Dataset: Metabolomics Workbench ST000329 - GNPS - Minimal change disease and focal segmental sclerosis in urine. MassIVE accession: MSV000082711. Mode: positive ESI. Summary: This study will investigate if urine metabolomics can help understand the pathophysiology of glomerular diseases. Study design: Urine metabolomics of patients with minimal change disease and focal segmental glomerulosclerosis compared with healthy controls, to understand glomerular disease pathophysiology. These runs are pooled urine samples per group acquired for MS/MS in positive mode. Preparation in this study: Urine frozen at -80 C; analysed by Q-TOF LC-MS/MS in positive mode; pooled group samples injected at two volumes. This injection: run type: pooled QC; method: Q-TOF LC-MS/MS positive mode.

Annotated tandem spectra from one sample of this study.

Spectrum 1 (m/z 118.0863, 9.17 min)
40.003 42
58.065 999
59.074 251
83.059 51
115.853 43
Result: The ion is C5H12NO2+.
Peak assignments: 58.065 C3H8N+ (C2H4O2 lost)

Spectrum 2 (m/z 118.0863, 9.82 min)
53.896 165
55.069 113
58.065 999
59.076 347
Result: The ion is C5H12NO2+.
Peak assignments: 58.065 C3H8N+ (C2H4O2 lost)

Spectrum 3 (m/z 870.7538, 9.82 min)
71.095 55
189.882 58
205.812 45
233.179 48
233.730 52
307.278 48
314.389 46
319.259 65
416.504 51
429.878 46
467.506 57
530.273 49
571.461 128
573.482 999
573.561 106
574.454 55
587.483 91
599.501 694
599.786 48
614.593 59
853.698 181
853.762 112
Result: triacylglycerol; TG 52:5; C55H96O6; [M+NH4]+. Sum composition; the individual chains are not resolved.
Peak assignments: 599.501 C39H67O4+

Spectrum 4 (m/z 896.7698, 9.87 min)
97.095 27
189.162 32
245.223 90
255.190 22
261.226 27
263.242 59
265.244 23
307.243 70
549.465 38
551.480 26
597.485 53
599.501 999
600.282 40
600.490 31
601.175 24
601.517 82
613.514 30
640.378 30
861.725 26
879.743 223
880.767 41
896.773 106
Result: Level 3: TG 54:6 | C57H98O6 | [M+NH4]+.
Peak assignments: 597.485 C39H65O4+; 599.501 C39H67O4+; 601.517 C39H69O4+; 879.743 C57H99O6+ (NH3 lost); 896.773 C57H102NO6+ (precursor)

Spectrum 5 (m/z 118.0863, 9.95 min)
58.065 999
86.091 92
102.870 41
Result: The ion is C5H12NO2+.
Peak assignments: 58.065 C3H8N+ (C2H4O2 lost)

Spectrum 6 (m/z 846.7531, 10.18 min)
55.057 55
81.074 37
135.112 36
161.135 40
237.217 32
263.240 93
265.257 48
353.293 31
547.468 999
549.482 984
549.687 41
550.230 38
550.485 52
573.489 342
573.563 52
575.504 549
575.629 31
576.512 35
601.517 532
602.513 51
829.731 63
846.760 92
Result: Lipid: TG 50:3 (C53H96O6, [M+NH4]+).
Peak assignments: 547.468 C35H63O4+; 549.482 C35H65O4+; 601.517 C39H69O4+; 602.513 C38H68NO4+; 846.760 C53H100NO6+ (precursor)

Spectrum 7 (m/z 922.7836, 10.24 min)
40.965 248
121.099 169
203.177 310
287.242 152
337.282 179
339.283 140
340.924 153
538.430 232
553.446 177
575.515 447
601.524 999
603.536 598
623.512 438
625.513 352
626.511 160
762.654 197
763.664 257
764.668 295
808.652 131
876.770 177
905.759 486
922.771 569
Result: The ion is C59H104NO6+.
Peak assignments: 575.515 C41H67O+; 603.536 C42H69NO+•; 625.513 C41H69O4+; 626.511 C40H68NO4+; 762.654 C47H88NO6+ (C12H16 lost); 763.664 C47H89NO6+•; 808.652 C52H88O6+•; 905.759 C59H101O6+ (NH3 lost)

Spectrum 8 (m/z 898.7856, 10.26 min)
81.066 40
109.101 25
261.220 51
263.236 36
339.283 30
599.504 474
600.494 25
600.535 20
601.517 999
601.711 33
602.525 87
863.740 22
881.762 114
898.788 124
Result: Lipid: TG 54:5 (C57H100O6, [M+NH4]+). Only the total of carbons and double bonds is known.
Peak assignments: 261.220 C18H29O+; 599.504 C39H67O4+; 601.517 C39H69O4+; 898.788 C57H104NO6+ (precursor)
